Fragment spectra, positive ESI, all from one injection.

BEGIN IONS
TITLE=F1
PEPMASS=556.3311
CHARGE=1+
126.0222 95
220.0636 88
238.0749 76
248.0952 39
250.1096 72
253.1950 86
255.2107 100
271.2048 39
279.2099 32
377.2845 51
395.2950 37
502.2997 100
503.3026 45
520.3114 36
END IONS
Composition C29H50NO7S+; not identified further. Likely class: Steroids and steroid derivatives. RT 4.4 min.

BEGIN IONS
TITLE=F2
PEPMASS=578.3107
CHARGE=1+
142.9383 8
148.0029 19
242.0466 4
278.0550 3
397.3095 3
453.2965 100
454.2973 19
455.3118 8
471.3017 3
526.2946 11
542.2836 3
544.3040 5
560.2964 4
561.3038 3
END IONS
C29H49NNaO7S+; most likely C29H49NO7S as [M+Na]+. No structure assigned. RT 4.6 min.
Structure candidates for C29H49NO7S [M+Na]+, most likely first: CC(CCCC(C)C1CCC2C3C(O)CC4CC(=O)CCC4(C)C3CC(O)C12C)C(=O)NCCS(=O)(=O)O (in silico) 0.10; something else 0.90

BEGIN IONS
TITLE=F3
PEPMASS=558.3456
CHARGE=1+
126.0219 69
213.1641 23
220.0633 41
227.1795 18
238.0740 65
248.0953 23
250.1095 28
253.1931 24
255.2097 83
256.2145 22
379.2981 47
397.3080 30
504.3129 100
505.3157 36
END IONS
Composition C29H52NO7S+; not identified further. Likely class: Steroids and steroid derivatives. RT 4.7 min.

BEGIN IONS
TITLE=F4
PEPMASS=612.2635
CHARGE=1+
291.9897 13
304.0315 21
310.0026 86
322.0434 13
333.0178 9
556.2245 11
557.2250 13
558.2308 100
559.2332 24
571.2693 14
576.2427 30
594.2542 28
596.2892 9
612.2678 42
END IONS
Formula only (level 4): C31H35F2N5O6, [M+H]+. RT 4.8 min.

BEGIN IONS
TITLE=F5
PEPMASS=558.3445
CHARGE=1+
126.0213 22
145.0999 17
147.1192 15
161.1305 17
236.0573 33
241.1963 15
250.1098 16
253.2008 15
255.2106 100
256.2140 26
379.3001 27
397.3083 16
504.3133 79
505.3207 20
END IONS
C29H52NO7S+; most likely C29H51NO7S as [M+H]+. No structure assigned. Likely class: Steroids and steroid derivatives. RT 4.8 min.
Structure candidates for C29H51NO7S [M+H]+, most likely first: CC(CCC(O)C(C)C1CCC2C3CCC4CC(O)CCC4(C)C3CC(O)C12C)C(=O)NCCS(=O)(=O)O (in silico) 0.08; CC(CCCC(C)C1CCC2C3C(O)CC4CC(O)CCC4(C)C3CC(O)C12C)C(=O)NCCS(=O)(=O)O 0.07; something else 0.85

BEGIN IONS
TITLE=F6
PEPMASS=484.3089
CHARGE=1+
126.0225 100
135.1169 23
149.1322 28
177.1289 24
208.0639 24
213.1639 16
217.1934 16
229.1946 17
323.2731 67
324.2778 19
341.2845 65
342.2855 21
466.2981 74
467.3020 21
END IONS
Putatively Taurolithocholic acid (C26H45NO5S, [M+H]+): CC(CCC(=O)NCCS(=O)(=O)O)C1CCC2C3CCC4CC(O)CCC4(C)C3CCC12C. RT 5.2 min.

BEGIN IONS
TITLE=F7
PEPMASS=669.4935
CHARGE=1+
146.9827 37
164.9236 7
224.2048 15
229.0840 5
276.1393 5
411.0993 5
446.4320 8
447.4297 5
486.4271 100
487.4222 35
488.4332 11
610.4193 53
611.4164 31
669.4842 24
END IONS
C35H71N2NaO6P+; most likely C35H71N2O6P as [M+Na]+. No structure assigned. RT 7.3 min.

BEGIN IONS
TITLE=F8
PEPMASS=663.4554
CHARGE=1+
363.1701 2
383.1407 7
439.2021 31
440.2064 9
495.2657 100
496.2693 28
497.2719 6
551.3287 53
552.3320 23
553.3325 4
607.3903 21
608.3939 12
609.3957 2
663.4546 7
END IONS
Neutral formula C42H63O4P ([M+H]+); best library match Tris(2,4-di-tert-butylphenyl)phosphate, SMILES CC(C)(C)c1ccc(OP(=O)(Oc2ccc(C(C)(C)C)cc2C(C)(C)C)Oc2ccc(C(C)(C)C)cc2C(C)(C)C)c(C(C)(C)C)c1. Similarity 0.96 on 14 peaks. RT 9.8 min.

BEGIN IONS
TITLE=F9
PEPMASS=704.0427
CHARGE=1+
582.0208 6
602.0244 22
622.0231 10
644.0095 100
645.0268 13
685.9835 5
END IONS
C19H22ClF3N3O20+ fits the precursor and fragments; [M+H]+ of C19H21ClF3N3O20. Structure not assigned. RT 13.2 min.

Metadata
Study organism: Chordata
Instrument: maXis
Animal group: birds
Health: no disease reported
Material: feces (bile acid extract)
Method: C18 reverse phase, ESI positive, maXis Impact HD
Extract: methanol (100%)
Project: TEST Bile Acids
